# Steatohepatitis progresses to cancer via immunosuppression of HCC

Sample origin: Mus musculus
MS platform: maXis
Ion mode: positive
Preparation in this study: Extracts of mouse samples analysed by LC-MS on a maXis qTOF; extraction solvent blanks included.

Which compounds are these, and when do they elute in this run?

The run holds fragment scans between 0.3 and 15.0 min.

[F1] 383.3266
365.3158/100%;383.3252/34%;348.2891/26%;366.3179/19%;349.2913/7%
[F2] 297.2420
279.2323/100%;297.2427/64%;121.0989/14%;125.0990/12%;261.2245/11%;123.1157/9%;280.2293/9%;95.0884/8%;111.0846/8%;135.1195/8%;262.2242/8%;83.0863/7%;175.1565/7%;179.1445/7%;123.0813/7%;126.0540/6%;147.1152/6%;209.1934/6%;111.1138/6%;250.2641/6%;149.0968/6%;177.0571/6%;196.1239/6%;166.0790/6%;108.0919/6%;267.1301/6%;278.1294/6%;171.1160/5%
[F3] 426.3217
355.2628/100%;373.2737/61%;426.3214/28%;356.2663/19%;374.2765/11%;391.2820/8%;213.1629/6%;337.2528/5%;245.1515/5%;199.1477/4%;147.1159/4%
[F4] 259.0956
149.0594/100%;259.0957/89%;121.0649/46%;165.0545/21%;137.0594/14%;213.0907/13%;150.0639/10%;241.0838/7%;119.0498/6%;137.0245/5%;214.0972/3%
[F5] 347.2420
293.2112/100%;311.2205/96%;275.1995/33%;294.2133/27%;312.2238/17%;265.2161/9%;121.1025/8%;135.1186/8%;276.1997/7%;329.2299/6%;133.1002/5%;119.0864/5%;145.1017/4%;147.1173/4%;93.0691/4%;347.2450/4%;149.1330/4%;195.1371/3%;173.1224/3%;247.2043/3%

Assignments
F1 (383.3266): Likely formula C22H42N2O3 ([M+H]+, ion C22H43N2O3+). Eluted at 5.2 min.
Peak formulas, by exact mass: m/z 348.2891 C22H38NO2+ | m/z 365.3158 C22H41N2O2+ | m/z 383.3252 C22H43N2O3+ (precursor)
F2 (297.2420): Ion formula C18H33O3+; adduct and structure open. Eluted at 4.9 min.
Peak formulas, by exact mass: m/z 83.0863 C6H11+ | m/z 123.0813 C8H11O+ | m/z 149.0968 C10H13O+ | m/z 279.2323 C18H31O2+ | m/z 297.2427 C18H33O3+ (precursor)
F3 (426.3217): cholic acid, C24H40O5, [M+NH4]+, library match (level 2). SMILES CC(CCC(=O)O)C1CCC2C3C(O)CC4CC(O)CCC4(C)C3CC(O)C12C. Class: Steroids and steroid derivatives. Eluted at 5.7 min.
Peak formulas, by exact mass: m/z 147.1159 C11H15+ | m/z 199.1477 C15H19+ | m/z 213.1629 C16H21+ | m/z 337.2528 C24H33O+ | m/z 355.2628 C24H35O2+ | m/z 373.2737 C24H37O3+ | m/z 426.3214 C24H44NO5+ (precursor)
F4 (259.0956): [M+H]+ of C15H14O4: O-Desmethylangolensin, CC(C(=O)c1ccc(O)cc1O)c1ccc(O)cc1. Class: Stilbenes. Estimated probability 0.97. Eluted at 4.8 min.
Chance of each structure for C15H14O4 [M+H]+: O-Desmethylangolensin, CC(C(=O)c1ccc(O)cc1O)c1ccc(O)cc1: 97% | something else: 3%
Peak formulas, by exact mass: m/z 119.0498 C8H7O+ | m/z 121.0649 C8H9O+ from *C(C)c1ccc(O)cc1 | m/z 137.0594 C8H9O2+ | m/z 149.0594 C9H9O2+ from *C(=O)C(C)c1ccc(O)cc1 | m/z 165.0545 C9H9O3+ from *C(C)C(=O)c1ccc(O)cc1O | m/z 213.0907 C14H13O2+ | m/z 259.0957 C15H15O4+ (precursor)
F5 (347.2420): Likely formula C18H34O6 ([M+H]+, ion C18H35O6+). Class: Fatty Acyls. Estimated probability 0.98. Eluted at 4.8 min.
Chance of each structure for C18H34O6 [M+H]+: Phloionic acid, O=C(O)CCCCCCCC(O)C(O)CCCCCCCC(=O)O: 46% | 13-(2,3-dihydroxycyclopentyl)-6,7-dihydroxytridecanoic acid, O=C(O)CCCCC(O)C(O)CCCCCCC1CCC(O)C1O: 3% | something else: 51%
Peak formulas, by exact mass: m/z 119.0864 C9H11+ | m/z 133.1002 C10H13+ | m/z 145.1017 C11H13+ | m/z 147.1173 C11H15+ | m/z 265.2161 C17H29O2+ | m/z 275.1995 C18H27O2+ | m/z 293.2112 C18H29O3+ | m/z 311.2205 C18H31O4+ | m/z 347.2450 C18H35O6+ (precursor)
